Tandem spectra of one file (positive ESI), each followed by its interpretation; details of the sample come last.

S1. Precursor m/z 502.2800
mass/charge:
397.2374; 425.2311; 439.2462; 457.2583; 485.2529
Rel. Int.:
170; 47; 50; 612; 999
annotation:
C25H33O4+ loss of C3H7NO3; C26H33O5+ loss of C2H7NO2; -; C27H37O6+ loss of CH3NO; C28H37O7+ loss of NH3
Call: Likely formula C28H36O7 ([M+NH4]+, ion C28H40NO7+). Estimated probability 0.95. tR 9.8 min.

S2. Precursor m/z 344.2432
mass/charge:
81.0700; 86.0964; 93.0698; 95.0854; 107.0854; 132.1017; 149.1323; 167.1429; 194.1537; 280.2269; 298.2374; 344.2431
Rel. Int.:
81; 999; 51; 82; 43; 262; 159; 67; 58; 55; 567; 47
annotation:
C6H9+; C5H12N+; C7H9+; C7H11+; C8H11+; C6H14NO2+; -; -; -; C17H30NO2+ loss of CH2O2 + H2O; C17H32NO3+ loss of CH2O2; precursor
Call: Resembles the [M+H]+ spectrum of 3-hydroxydecanoyl leucine (CCCCCCCC(O)CC(=O)NC(CC(C)C)C(=O)O, m/z 302.2326); the precursor differs by +C2H2O. Ion C18H34NO5+, neutral C18H33NO5. The scaffold is a hypothesis. tR 9.8 min.

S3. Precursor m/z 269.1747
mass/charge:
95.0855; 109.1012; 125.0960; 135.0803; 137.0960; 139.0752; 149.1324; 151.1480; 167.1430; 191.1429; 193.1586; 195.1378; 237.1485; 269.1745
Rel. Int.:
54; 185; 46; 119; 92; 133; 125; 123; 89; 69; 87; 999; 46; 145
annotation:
C7H11+ loss of C8H14O4; C8H13+ loss of C7H12O4; C8H13O+ loss of C7H12O3; -; C9H13O+ loss of C6H12O3; C8H11O2+ loss of C7H14O2; C11H17+ loss of C4H8O4; C11H19+ loss of C4H6O4; C11H19O+ loss of C4H6O3; C13H19O+ loss of C2H6O3; C13H21O+ loss of C2H4O3; C12H19O2+ loss of C3H6O2; C14H21O3+ loss of CH4O; precursor
Call: Ion formula C15H25O4+; adduct and structure open. Estimated probability 1.00. tR 9.8 min.

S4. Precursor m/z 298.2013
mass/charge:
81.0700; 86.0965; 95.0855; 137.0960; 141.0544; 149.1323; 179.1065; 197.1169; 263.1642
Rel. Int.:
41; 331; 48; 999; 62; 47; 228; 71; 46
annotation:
C6H9+; -; C7H11+; C9H13O+ loss of C7H15NO3; C7H9O3+ loss of C9H19NO; C11H17+ loss of C5H11NO4; C11H15O2+ loss of C5H13NO2; C11H17O3+ loss of C5H11NO; C16H23O3+ loss of H2O + NH3
Call: Ion formula C16H28NO4+; adduct and structure open. Estimated probability 1.00. tR 9.8 min.

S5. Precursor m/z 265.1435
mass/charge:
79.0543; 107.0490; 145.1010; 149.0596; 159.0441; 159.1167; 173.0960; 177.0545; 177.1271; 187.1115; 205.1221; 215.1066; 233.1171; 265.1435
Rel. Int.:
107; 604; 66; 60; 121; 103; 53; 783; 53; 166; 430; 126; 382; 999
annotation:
C6H7+ loss of C9H14O4; C7H7O+ loss of C8H14O3; C11H13+ loss of C4H8O4; C9H9O2+ loss of C6H12O2; -; C12H15+ loss of C3H6O4; C12H13O+ loss of C3H8O3; C10H9O3+ loss of C5H12O; C12H17O+ loss of C3H4O3; C13H15O+ loss of C2H6O3; C13H17O2+ loss of C2H4O2; C14H15O2+ loss of CH6O2; C14H17O3+ loss of CH4O; precursor
Call: Ion formula C15H21O4+; adduct and structure open. Estimated probability 1.00. tR 9.8 min.

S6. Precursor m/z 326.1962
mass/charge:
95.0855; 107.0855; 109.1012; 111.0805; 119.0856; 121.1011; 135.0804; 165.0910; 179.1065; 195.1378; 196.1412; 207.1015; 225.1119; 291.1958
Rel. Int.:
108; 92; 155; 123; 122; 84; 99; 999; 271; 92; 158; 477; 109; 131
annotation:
C7H11+; C8H11+; C8H13+; C7H11O+; C9H11+; -; -; C10H13O2+ loss of C7H15NO3; C11H15O2+ loss of C6H13NO3; C12H19O2+ loss of C5H9NO3; -; C12H15O3+ loss of C5H13NO2; C12H17O4+ loss of C5H11NO; -
Call: Ion formula C17H28NO5+; adduct and structure open. Estimated probability 0.92. tR 9.9 min.

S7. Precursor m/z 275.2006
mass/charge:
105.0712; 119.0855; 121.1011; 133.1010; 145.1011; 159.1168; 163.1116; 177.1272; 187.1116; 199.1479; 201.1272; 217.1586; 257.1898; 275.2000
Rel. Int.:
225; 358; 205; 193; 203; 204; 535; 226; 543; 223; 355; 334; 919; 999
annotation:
-; C9H11+ loss of C9H16O2; -; -; C11H13+ loss of C7H14O2; C12H15+ loss of C6H12O2; C11H15O+ loss of C7H12O; C12H17O+ loss of C6H10O; C13H15O+ loss of C5H12O; C15H19+ loss of C3H8O2; C14H17O+ loss of C4H10O; C15H21O+ loss of C3H6O; C18H25O+ loss of H2O; precursor
Call: Ion formula C18H27O2+; adduct and structure open. Estimated probability 1.00. tR 9.9 min.

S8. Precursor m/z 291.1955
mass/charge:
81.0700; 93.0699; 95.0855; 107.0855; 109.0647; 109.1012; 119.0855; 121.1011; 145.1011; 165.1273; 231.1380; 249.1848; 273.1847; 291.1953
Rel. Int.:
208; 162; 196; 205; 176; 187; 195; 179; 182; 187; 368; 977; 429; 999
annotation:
C6H9+; C7H9+ loss of C11H18O3; C7H11+ loss of C11H16O3; C8H11+ loss of C10H16O3; C7H9O+ loss of C11H18O2; C8H13+ loss of C10H14O3; C9H11+ loss of C9H16O3; -; C11H13+ loss of C7H14O3; C11H17O+ loss of C7H10O2; C15H19O2+ loss of C3H8O; C16H25O2+ loss of C2H2O; C18H25O2+ loss of H2O; precursor
Call: Ion formula C18H27O3+; adduct and structure open. Estimated probability 1.00. tR 9.9 min.

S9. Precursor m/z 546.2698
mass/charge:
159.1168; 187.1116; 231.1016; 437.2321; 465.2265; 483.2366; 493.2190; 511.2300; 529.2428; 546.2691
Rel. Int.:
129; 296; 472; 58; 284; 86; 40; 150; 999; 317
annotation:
C12H15+; C13H15O+; C14H15O3+; C27H33O5+ loss of C2H7NO4; C28H33O6+ loss of CH7NO3; C28H35O7+ loss of CH5NO2; -; -; C29H37O9+ loss of NH3; precursor
Call: Likely formula C29H36O9 ([M+NH4]+, ion C29H40NO9+). Estimated probability 0.82. tR 9.9 min.

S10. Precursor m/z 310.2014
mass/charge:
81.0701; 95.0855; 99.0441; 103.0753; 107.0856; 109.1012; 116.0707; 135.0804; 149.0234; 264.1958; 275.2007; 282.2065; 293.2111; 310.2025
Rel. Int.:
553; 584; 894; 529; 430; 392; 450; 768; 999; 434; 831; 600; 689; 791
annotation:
C6H9+; C7H11+; C5H7O2+; C5H11O2+; C8H11+; C8H13+; C5H10NO2+ loss of C12H18O2; -; C8H5O3+ loss of C9H23NO; C16H26NO2+ loss of CH2O2; -; C16H28NO3+ loss of CO; -; precursor
Call: Ion formula C17H28NO4+; adduct and structure open. Estimated probability 0.98. tR 9.9 min.

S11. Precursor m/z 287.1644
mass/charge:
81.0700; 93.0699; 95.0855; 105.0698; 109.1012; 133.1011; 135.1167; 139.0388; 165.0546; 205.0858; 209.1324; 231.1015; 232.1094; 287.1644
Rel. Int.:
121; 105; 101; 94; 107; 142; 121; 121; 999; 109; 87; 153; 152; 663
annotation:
C6H9+; C7H9+ loss of C11H14O3; C7H11+ loss of C11H12O3; C8H9+ loss of C10H14O3; C8H13+ loss of C10H10O3; -; C10H15+ loss of C8H8O3; C7H7O3+ loss of C11H16; C9H9O3+ loss of C9H14; C12H13O3+ loss of C6H10; C16H17+ loss of C2H6O3; C14H15O3+ loss of C4H8; C14H16O3+•; precursor
Call: Ion formula C18H23O3+; adduct and structure open. Estimated probability 1.00. tR 9.9 min.

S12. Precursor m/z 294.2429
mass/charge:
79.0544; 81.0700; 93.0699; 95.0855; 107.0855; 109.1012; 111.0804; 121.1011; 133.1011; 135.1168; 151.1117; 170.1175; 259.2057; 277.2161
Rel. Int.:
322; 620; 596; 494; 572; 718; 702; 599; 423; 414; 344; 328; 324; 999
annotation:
C6H7+; C6H9+; C7H9+; C7H11+ loss of C11H21NO2; C8H11+ loss of C10H21NO2; C8H13+ loss of C10H19NO2; C7H11O+ loss of C11H21NO; -; -; C10H15+ loss of C8H17NO2; C10H15O+ loss of C8H17NO; C9H16NO2+ loss of C9H16; C18H27O+ loss of H2O + NH3; C18H29O2+ loss of NH3
Call: Ion formula C18H32NO2+; adduct and structure open. Estimated probability 1.00. tR 10.0 min.

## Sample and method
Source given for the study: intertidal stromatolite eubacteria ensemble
MS platform: Q Exactive
Site: S5
Setting: stromatolite barrage pool
Method: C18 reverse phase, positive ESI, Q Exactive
Material: pool water (dissolved organic matter)
Data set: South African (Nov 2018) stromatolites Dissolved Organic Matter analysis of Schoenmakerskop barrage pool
